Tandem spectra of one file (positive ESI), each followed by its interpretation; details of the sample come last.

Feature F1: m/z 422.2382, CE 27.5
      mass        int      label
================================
   81.0705          7    C6H9+
   85.0291          8  C4H5O2+
   91.0548          2
   93.0703          4    C7H9+
   95.0859          4
  105.0703         36    C8H9+
  107.0860          6   C8H11+
  119.0857         47   C9H11+
  121.1014         12   C9H13+
  133.1011          4
  161.1325        100  C12H17+
  162.1361          3
  179.1431         29 C12H19O+
  207.1380         14 C13H19O2+
  225.1484         41 C13H21O3+ (C6H15NO6 lost)
Assignment: C19H36NO9+; most likely C19H32O9 as [M+NH4]+. No structure assigned.

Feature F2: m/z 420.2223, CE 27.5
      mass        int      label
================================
   69.0342          5   C4H5O+
   70.0657          8
   85.0291         10  C4H5O2+
   86.0969          6
   91.0549          7    C7H7+
   93.0706         10    C7H9+
   95.0496          5   C6H7O+
   99.0446          7  C5H7O2+
  105.0703         19    C8H9+
  107.0861         12   C8H11+
  109.0651         10   C7H9O+
  119.0858         20   C9H11+
  131.0858          9  C10H11+
  133.1009          6  C10H13+
  135.0805         55  C9H11O+
  137.0962          8  C9H13O+
  145.1011         14  C11H13+
  147.0801         11 C10H11O+
  159.1170         15  C12H15+
  163.1113         13 C11H15O+
  165.0909          8 C10H13O2+
  175.1118         65 C12H15O+
  177.1278         13 C12H17O+
  187.1120         17 C13H15O+
  193.1217          7 C12H17O2+
  205.1222         40 C13H17O2+
  223.1327        100 C13H19O3+ (C6H15NO6 lost)
  241.1432         16 C13H21O4+ (C6H13NO5 lost)
Assignment: Ion formula C19H34NO9+; adduct and structure open.

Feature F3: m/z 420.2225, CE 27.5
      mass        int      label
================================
   53.0393          3
   55.0186          4
   57.0707          2
   61.0292          2
   67.0550          6    C5H7+
   69.0342         11   C4H5O+
   69.0707          5    C5H9+
   73.0290          2
   79.0549         10    C6H7+
   81.0341          8   C5H5O+
   81.0705        100    C6H9+
   85.0290         30  C4H5O2+
   87.0083         14  C3H3O3+
   93.0704          2
   95.0860         22   C7H11+
   97.0289         13  C5H5O2+
   99.0443          4  C5H7O2+
  105.0185         15  C3H5O4+
  105.0702          3
  107.0859          3
  109.0286          9  C6H5O2+
  119.0857          2
  127.0390         21  C6H7O3+
  137.1325         20  C10H17+
  145.0494         10  C6H9O4+
  159.0289          6  C6H7O5+
  195.1018          3
  231.0495          5 C9H11O7+ (C10H23NO2 lost)
Assignment: C19H34NO9+; most likely C19H30O9 as [M+NH4]+. No structure assigned.
Candidates for C19H30O9 [M+NH4]+, with the chance of each: CC(C)=CCCC(C)=CCOC1OC(COC(=O)CC(=O)O)C(O)C(O)C1O, p=0.20; C=CC(C)(CCC=C(C)C)OC1OC(COC(=O)CC(=O)O)C(O)C(O)C1O, p=0.16; something else, p=0.64

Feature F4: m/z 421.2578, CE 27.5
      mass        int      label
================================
   55.0551         37    C4H7+
   67.0550         99    C5H7+
   79.0549         81    C6H7+
   81.0341         39   C5H5O+
   81.0705         85    C6H9+
   91.0548        100    C7H7+
   93.0704         87    C7H9+
   95.0499         38   C6H7O+
   95.0859         50   C7H11+
  105.0703         85    C8H9+
  107.0859         43   C8H11+
  109.1014         40   C8H13+
  117.0701         43    C9H9+
  119.0857         70   C9H11+
  121.1015         36   C9H13+
  129.0699         33   C10H9+
  131.0855         73  C10H11+
  133.1013         68  C10H13+
  135.1173         32  C10H15+
  145.1013         56  C11H13+
  147.1165         46  C11H15+
  157.1011         30  C12H13+
  159.1170         44  C12H15+
  259.2060         32 C18H27O+ (C6H10O5 lost)
  301.2154         42 C20H29O2+ (C4H8O4 lost)
  329.2120         35 C21H29O3+ (C3H8O3 lost)
  403.2483         59 C24H35O5+ (H2O lost)
  421.2590         71 precursor
Assignment: Ion formula C24H37O6+; adduct and structure open.

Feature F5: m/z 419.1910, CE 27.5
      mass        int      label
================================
   53.0394         12    C4H5+
   55.0187         15   C3H3O+
   57.0708         23    C4H9+
   59.0499         14   C3H7O+
   67.0549         16    C5H7+
   69.0342         48   C4H5O+
   69.0706         17    C5H9+
   73.0292         12  C3H5O2+
   81.0341         53   C5H5O+
   85.0290         92  C4H5O2+
   87.0082         36  C3H3O3+
   95.0860         75   C7H11+
   97.0288         27  C5H5O2+
   99.0444         18  C5H7O2+
   99.0810         17  C6H11O+
  105.0186         22  C3H5O4+
  107.0858         14   C8H11+
  109.0288         41  C6H5O2+
  109.1016         19   C8H13+
  111.0808         14  C7H11O+
  113.0964         55  C7H13O+
  127.0391         58  C6H7O3+
  135.1166         18  C10H15+
  145.0497         23  C6H9O4+
  153.1273        100 C10H17O+
  155.1431         24 C10H19O+
  159.0288         24  C6H7O5+
  171.1380         17 C10H19O2+
Assignment: Ion formula C19H31O10+; adduct and structure open.

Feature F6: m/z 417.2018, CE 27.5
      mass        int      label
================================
   79.0546          4
   81.0705         10    C6H9+
  124.0756          4
  164.1071          4
  166.0499          9 C8H8NO3+
  167.0704         23 C9H11O3+
  176.0345          4
  181.0494          9  C9H9O4+
  199.0857          4
  204.1383          6 C13H18NO+
  206.1539         10 C13H20NO+
  212.0935          9
  222.1488          4
  227.1179          8 C14H15N2O+ (C8H14O5 lost)
  228.1031          4
  240.0889          4
  255.1124         11 C15H15N2O2+ (C7H14O4 lost)
  257.0924          9 C14H13N2O3+ (C8H16O3 lost)
  270.0996          4
  283.1075        100 C16H15N2O3+ (C6H14O3 lost)
  287.1024          7 C15H15N2O4+ (C7H14O2 lost)
  288.1113          4
  301.1180         65 C16H17N2O4+ (C6H12O2 lost)
  319.1286         61 C16H19N2O5+ (C6H10O lost)
  329.1131         17 C17H17N2O5+ (C5H12O lost)
  387.1450          4
  399.1911         35 C22H27N2O5+ (H2O lost)
  417.2018         14 precursor
Assignment: C22H29N2O6+; most likely C22H28N2O6 as [M+H]+. No structure assigned.

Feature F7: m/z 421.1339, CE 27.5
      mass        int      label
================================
   69.0344          4   C4H5O+
   76.0223          2
   85.0292          3  C4H5O2+
   97.0290          2  C5H5O2+
  127.0391        100  C6H7O3+
  259.1648          3
Assignment: Level 2: C17H24O12 | [M+H]+ | Cc1occc(=O)c1OC1OC(COC2OCC(O)(CO)C2O)C(O)C(O)C1O No standard was run, so an isomer is possible.

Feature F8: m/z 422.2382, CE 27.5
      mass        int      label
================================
   55.0187         36   C3H3O+
   69.0343         17   C4H5O+
   69.0707         36    C5H9+
   70.0659         20
   76.0223         15
   81.0705         20    C6H9+
   84.0448         44
   85.0289         33  C4H5O2+
   86.0969         16
   97.0652        100   C6H9O+
  105.0702         18    C8H9+
  116.0164         34
  119.0860         19   C9H11+
  121.1014         21   C9H13+
  130.0499         36
  135.0807         16  C9H11O+
  144.0115         17
  149.0961         17 C10H13O+
  162.0219         39
  177.0327         38
  189.1278         16 C13H17O+
  190.0895         33
  207.1386         18 C13H19O2+
  225.1488         29 C13H21O3+ (C6H15NO6 lost)
  255.1129         31
  283.1069         23
  293.1160         23
  301.1178         45
Assignment: Ion formula C19H36NO9+; adduct and structure open.

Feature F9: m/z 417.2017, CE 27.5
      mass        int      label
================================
   79.0549          5    C6H7+
   81.0706          7    C6H9+
  124.0759          5 C7H10NO+
  166.0500         10 C8H8NO3+
  167.0704         31 C9H11O3+
  173.0596          4 C11H9O2+
  181.0497         11  C9H9O4+
  198.0781          4
  199.0858          4
  204.1384          7 C13H18NO+
  206.1540         10 C13H20NO+
  212.0944          9
  227.1178          9 C14H15N2O+ (C8H14O5 lost)
  228.1021          5 C14H14NO2+ (C8H15NO4 lost)
  240.0888          4
  255.1131         11 C15H15N2O2+ (C7H14O4 lost)
  257.0924          8 C14H13N2O3+ (C8H16O3 lost)
  270.0997          4
  283.1076        100 C16H15N2O3+ (C6H14O3 lost)
  284.1112          5
  287.1028          8 C15H15N2O4+ (C7H14O2 lost)
  288.1102          4
  301.1183         73 C16H17N2O4+ (C6H12O2 lost)
  319.1288         57 C16H19N2O5+ (C6H10O lost)
  329.1131         16 C17H17N2O5+ (C5H12O lost)
  387.1439          4
  399.1914         33 C22H27N2O5+ (H2O lost)
  417.2036         12 precursor
Assignment: C22H29N2O6+; most likely C22H28N2O6 as [M+H]+. No structure assigned.

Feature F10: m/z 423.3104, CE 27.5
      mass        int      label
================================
   55.0551          6    C4H7+
   57.0708          6    C4H9+
   67.0550         15    C5H7+
   69.0707          9    C5H9+
   71.0862          5   C5H11+
   79.0550          7    C6H7+
   81.0705         17    C6H9+
   83.0860          3
   85.0652          5   C5H9O+
   91.0546          7    C7H7+
   93.0704          7    C7H9+
   95.0860         14   C7H11+
  105.0702          8    C8H9+
  107.0860          9   C8H11+
  109.0651         25   C7H9O+
  109.1015          5   C8H13+
  119.0857          7   C9H11+
  121.1011          4
  123.0806         39  C8H11O+
  133.1013          5  C10H13+
  135.0806          9  C9H11O+
  145.1013          4
  147.1167          4  C11H15+
  179.1430         96 C12H19O+
  193.1586          3
  331.2631         43 C22H35O2+ (C3H8O3 lost)
  349.2735         13 C22H37O3+ (C3H6O2 lost)
  423.3105        100 precursor
Assignment: C25H43O5+; most likely C25H42O5 as [M+H]+. No structure assigned.
Candidates for C25H42O5 [M+H]+, with the chance of each: CCCCCc1oc(C=CCCCCCCCCC(=O)OCC(O)CO)c(C)c1C (in silico), p=0.16; something else, p=0.84

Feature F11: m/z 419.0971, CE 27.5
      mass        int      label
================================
   57.0343          4
   61.0290          3
   67.0549          3
   69.0341          3
   73.0291         13  C3H5O2+
   79.0546          2
   81.0340          2
   81.0706          5
   85.0288          4
   91.0546          2
  105.0701          2
  107.0494          3
  121.0284          5  C7H5O2+
  137.0598          4
  147.0440          3
  153.0188          5  C7H5O4+
  165.0178          2  C8H5O4+
  167.0707          2
  181.0494          2
  287.0549        100 C15H11O6+ (C5H8O4 lost)
  288.0585          2
  290.2098          3
  299.0547          4
  329.0646          3
  383.0753          3
Assignment: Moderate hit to Kaempferol-3-O-arabinoside, O=c1c(OC2OCC(O)C(O)C2O)c(-c2ccc(O)cc2)oc2cc(O)cc(O)c12; C20H18O10 as [M+H]+. The formula is firmer than the structure. Could also be Juglanin (O=c1c(OC2OC(CO)C(O)C2O)c(-c2ccc(O)cc2)oc2cc(O)cc(O)c12).

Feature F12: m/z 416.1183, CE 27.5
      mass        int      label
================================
   94.0656          6   C6H8N+
  106.0655          3
  122.0602          6  C7H8NO+
  150.0549        100 C8H8NO2+
  168.0655         34 C8H10NO3+
Assignment: Best ion formula, uncertain: C17H22NO11+.

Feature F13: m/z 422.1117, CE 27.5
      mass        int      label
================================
   85.0291          5  C4H5O2+
  115.0214          2
  143.0162         20 C6H7O2S+
  171.0111        100 C7H7O3S+
  260.0588         11 C10H14NO5S+ (C6H10O5 lost)
Assignment: C16H24NO10S+; most likely C16H23NO10S as [M+H]+. No structure assigned.

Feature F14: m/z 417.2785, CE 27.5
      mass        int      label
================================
   67.0551         35    C5H7+
   79.0551         34    C6H7+
   81.0706         50    C6H9+
   91.0547         46    C7H7+
   93.0703         55    C7H9+
   95.0861         40   C7H11+
  105.0703        100    C8H9+
  107.0860         59   C8H11+
  109.0652         92   C7H9O+
  109.1014         39   C8H13+
  119.0857         83   C9H11+
  121.1013         71   C9H13+
  131.0857         50  C10H11+
  133.1013         92  C10H13+
  135.1167         42  C10H15+
  143.0854         52  C11H11+
  145.1012         51  C11H13+
  157.1012         70  C12H13+
  159.1168         30  C12H15+
  161.0965         30 C11H13O+
  171.1168         38  C13H15+
  173.1328         48  C13H17+
  183.1166         31  C14H15+
  187.1482         33  C14H19+
  195.1169         39  C15H15+
  197.1328         29  C15H17+
  399.2679         35 C29H35O+ (H2O lost)
  417.2778         99 precursor
Assignment: Best ion formula, uncertain: C29H37O2+.

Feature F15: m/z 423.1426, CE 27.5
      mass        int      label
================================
   58.9959          7   C2H3S+
   67.0550          7    C5H7+
   69.0342          4
   69.0707         17    C5H9+
   76.0222          4
   81.0342          3
   85.0290         10  C4H5O2+
   95.0498          2
   97.0290          3
   99.0267          3
  101.0424         46   C5H9S+
  112.0763          2
  127.0214          5  C6H7OS+
  127.0390          2
  127.0579          4
  129.0370          3
  140.0705         10 C7H10NO2+
  170.0638          2
  172.0427        100 C7H10NO2S+
  182.0815          3
  197.0745          2
  198.0582          4
  214.0536         11 C9H12NO3S+
  215.0851          5 C9H15N2O2S+
  244.0640         11 C10H14NO4S+ (C6H13NO5 lost)
  261.0905         17 C10H17N2O4S+ (C6H10O5 lost)
  377.1370         10 C15H25N2O7S+ (CH2O2 lost)
  423.1431         48 precursor
Assignment: C16H27N2O9S+; most likely C16H26N2O9S as [M+H]+. No structure assigned.

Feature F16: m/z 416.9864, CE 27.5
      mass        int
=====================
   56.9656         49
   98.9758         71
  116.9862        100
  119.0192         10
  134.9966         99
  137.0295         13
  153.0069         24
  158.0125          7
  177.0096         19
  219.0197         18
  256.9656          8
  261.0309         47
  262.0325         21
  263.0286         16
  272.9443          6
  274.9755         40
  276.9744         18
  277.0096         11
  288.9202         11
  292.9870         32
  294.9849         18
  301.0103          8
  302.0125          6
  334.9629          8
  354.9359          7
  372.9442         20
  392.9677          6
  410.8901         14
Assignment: Unassigned.

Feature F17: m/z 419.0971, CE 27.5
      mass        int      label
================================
   57.0343          4
   61.0290          3
   67.0549          3
   69.0341          3
   73.0291         13  C3H5O2+
   79.0546          2
   81.0340          2
   81.0706          5
   85.0288          4
   91.0546          2
  105.0701          2
  107.0494          3
  121.0284          5  C7H5O2+
  137.0598          4
  147.0440          3
  153.0188          5  C7H5O4+
  165.0178          2  C8H5O4+
  167.0707          2
  181.0494          2
  287.0549        100 C15H11O6+ (C5H8O4 lost)
  288.0585          2
  290.2098          3
  299.0547          4
  329.0646          3
  383.0753          3
Assignment: Tentative: Kaempferol-3-O-arabinoside (C20H18O10, [M+H]+), O=c1c(OC2OCC(O)C(O)C2O)c(-c2ccc(O)cc2)oc2cc(O)cc(O)c12, or a close isomer. Ambiguous: Juglanin (O=c1c(OC2OC(CO)C(O)C2O)c(-c2ccc(O)cc2)oc2cc(O)cc(O)c12) fits too.

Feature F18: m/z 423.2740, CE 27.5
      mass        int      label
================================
   55.0551         24    C4H7+
   67.0550        100    C5H7+
   69.0343         18   C4H5O+
   69.0707         22    C5H9+
   79.0549         43    C6H7+
   81.0342         20   C5H5O+
   81.0706         61    C6H9+
   83.0863         14   C6H11+
   91.0547         28    C7H7+
   93.0705         51    C7H9+
   95.0496         15   C6H7O+
   95.0861         46   C7H11+
  105.0703         30    C8H9+
  107.0860         29   C8H11+
  109.1015         52   C8H13+
  117.0701         13    C9H9+
  119.0857         25   C9H11+
  121.1013         23   C9H13+
  131.0856         22  C10H11+
  133.1013         19  C10H13+
  135.1169         18  C10H15+
  145.1013         12  C11H13+
  149.1326         13  C11H17+
  159.1169         14  C12H15+
  303.2327         13 C20H31O2+ (C4H8O4 lost)
  369.2425         13 C24H33O3+ (3 H2O lost)
  405.2624         14 C24H37O5+ (H2O lost)
  423.2711         24 precursor
Assignment: Ion formula C24H39O6+; adduct and structure open.

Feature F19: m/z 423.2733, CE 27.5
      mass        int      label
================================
   55.0551         21    C4H7+
   67.0550        100    C5H7+
   69.0342         16   C4H5O+
   69.0706         16    C5H9+
   79.0549         35    C6H7+
   81.0342         22   C5H5O+
   81.0705         63    C6H9+
   83.0860         13   C6H11+
   85.0289         11  C4H5O2+
   91.0547         30    C7H7+
   93.0703         45    C7H9+
   95.0497          8   C6H7O+
   95.0859         28   C7H11+
  105.0702         19    C8H9+
  107.0858         25   C8H11+
  109.1015         47   C8H13+
  117.0698         10    C9H9+
  119.0856         18   C9H11+
  121.1013         16   C9H13+
  131.0854         13  C10H11+
  133.1012         17  C10H13+
  135.1167         15  C10H15+
  147.1164         11  C11H15+
  149.1322         15  C11H17+
  159.1163         11  C12H15+
  173.1172         12 C9H17O3+
  261.2211          9 C18H29O+ (C6H10O5 lost)
  423.2718         30 precursor
Assignment: Ion formula C24H39O6+; adduct and structure open.

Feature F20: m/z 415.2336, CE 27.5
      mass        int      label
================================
   58.0660        100   C3H8N+
   86.0971          7  C5H12N+
   91.0547         10    C7H7+
  132.0809         21  C9H10N+
  146.0968          3 C10H12N+
  171.1492         14 C9H19N2O+
  188.0707          3 C11H10NO2+
  189.1022         11 C11H13N2O+
  199.1443          7 C10H19N2O2+
  210.1596          2 C11H20N3O+
  217.0974          9 C12H13N2O2+ (C10H18N2O2 lost)
  238.1546          5 C12H20N3O2+ (C10H11NO2 lost)
  256.1807         16 C16H22N3+ (C6H9NO4 lost)
  302.1502          8 C16H20N3O3+ (C6H11NO lost)
  312.1705         24 C18H22N3O2+ (C4H9NO2 lost)
  330.1809          8 C18H24N3O3+ (C4H7NO lost)
  358.2127          6 C20H28N3O3+ (C2H3NO lost)
  415.2346         10 precursor
Assignment: [M+H]+, C22H30N4O4, CC(C)CC1NC(=O)C(C)N(C)C(=O)CNC(=O)C(=Cc2ccccc2)N(C)C1=O, Tentoxin [level 2] A positional isomer or stereoisomer could give the same spectrum.

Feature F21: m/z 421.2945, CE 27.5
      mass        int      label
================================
   55.0551         15    C4H7+
   57.0342         11   C3H5O+
   57.0707         21    C4H9+
   67.0549         32    C5H7+
   69.0706         27    C5H9+
   79.0549         19    C6H7+
   81.0706         42    C6H9+
   91.0547         18    C7H7+
   93.0705         33    C7H9+
   95.0860         35   C7H11+
   97.0654         16   C6H9O+
  105.0705         16    C8H9+
  107.0858         28   C8H11+
  109.0650         23   C7H9O+
  109.1014         16   C8H13+
  119.0856         15   C9H11+
  121.1013         13   C9H13+
  123.0806         17  C8H11O+
  135.0804         67  C9H11O+
  135.1169         16  C10H15+
  137.0597         19  C8H9O2+
  177.1271         17 C12H17O+
  305.2473         49 C20H33O2+ (C5H8O3 lost)
  319.2623         21 C21H35O2+ (C4H6O3 lost)
  329.2466         13 C22H33O2+ (C3H8O3 lost)
  347.2577        100 C22H35O3+ (C3H6O2 lost)
  365.2677         12 C22H37O4+ (C3H4O lost)
  421.2975         73 precursor
Assignment: Ion formula C25H41O5+; adduct and structure open.

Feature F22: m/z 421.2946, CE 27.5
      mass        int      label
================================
   55.0551         15    C4H7+
   57.0343         13   C3H5O+
   57.0707         13    C4H9+
   67.0550         26    C5H7+
   69.0706         33    C5H9+
   79.0549         20    C6H7+
   81.0705         38    C6H9+
   83.0861          9   C6H11+
   91.0547         13    C7H7+
   93.0704         30    C7H9+
   95.0860         31   C7H11+
   97.0652         12   C6H9O+
  105.0701         11    C8H9+
  107.0859         27   C8H11+
  109.0651         22   C7H9O+
  109.1015         13   C8H13+
  119.0858         10   C9H11+
  121.1012         11   C9H13+
  123.0805         14  C8H11O+
  135.0805         24  C9H11O+
  135.1167         16  C10H15+
  137.0598         19  C8H9O2+
  145.1013          8  C11H13+
  305.2473         84 C20H33O2+ (C5H8O3 lost)
  319.2634         27 C21H35O2+ (C4H6O3 lost)
  347.2580        100 C22H35O3+ (C3H6O2 lost)
  365.2685         10 C22H37O4+ (C3H4O lost)
  421.2951         33 precursor
Assignment: Ion formula C25H41O5+; adduct and structure open.

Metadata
Organism listed for the study: Sesbania cannabina
Acquired on: Q Exactive
Study: Reference metabolome of Sesbania cannabina, several tissues, redundant spectra removed
